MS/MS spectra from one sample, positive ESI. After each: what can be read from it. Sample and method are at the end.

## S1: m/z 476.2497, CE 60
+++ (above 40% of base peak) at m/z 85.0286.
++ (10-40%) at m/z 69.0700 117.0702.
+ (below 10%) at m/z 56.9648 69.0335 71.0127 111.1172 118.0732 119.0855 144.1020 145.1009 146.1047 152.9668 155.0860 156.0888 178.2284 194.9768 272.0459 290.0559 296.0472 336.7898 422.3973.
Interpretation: Ion formula C22H38NO10+; adduct and structure open. (p = 0.95).
Peak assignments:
  69.0335 C4H5O+
  69.0700 C5H9+
  71.0127 C3H3O2+
  85.0286 C4H5O2+
  117.0702 C9H9+
  119.0855 C9H11+
  145.1009 C11H13+

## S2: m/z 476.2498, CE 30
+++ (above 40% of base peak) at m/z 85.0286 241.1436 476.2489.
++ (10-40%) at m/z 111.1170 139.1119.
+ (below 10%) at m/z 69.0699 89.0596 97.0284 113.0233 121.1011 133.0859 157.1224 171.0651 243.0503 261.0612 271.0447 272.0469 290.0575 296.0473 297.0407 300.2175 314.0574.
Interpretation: Ion formula C22H38NO10+; adduct and structure open. (p = 0.97).
Peak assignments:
  69.0699 C5H9+
  85.0286 C4H5O2+
  89.0596 C4H9O2+
  97.0284 C5H5O2+
  111.1170 C8H15+
  133.0859 C6H13O3+
  139.1119 C9H15O+
  171.0651 C8H11O4+
  241.1436 C13H21O4+
  243.0503 C10H11O7+
  261.0612 C10H13O8+
  476.2489 C22H38NO10+ (precursor)

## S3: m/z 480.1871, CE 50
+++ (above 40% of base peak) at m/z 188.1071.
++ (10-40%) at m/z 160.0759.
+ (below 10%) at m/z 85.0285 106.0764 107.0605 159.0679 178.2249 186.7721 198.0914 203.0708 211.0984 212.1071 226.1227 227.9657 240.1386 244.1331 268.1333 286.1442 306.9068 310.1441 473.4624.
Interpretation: C23H30NO10+; most likely C23H29NO10 as [M+H]+. No structure assigned. Class: Indoles and derivatives. (p = 0.97).
Peak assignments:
  85.0285 C4H5O2+
  160.0759 C10H10NO+
  188.1071 C12H14NO+
  212.1071 C14H14NO+
  226.1227 C15H16NO+
  240.1386 C16H18NO+
  244.1331 C15H18NO2+
  268.1333 C17H18NO2+
  286.1442 C17H20NO3+

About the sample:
Source given for the study: Homo sapiens
Title: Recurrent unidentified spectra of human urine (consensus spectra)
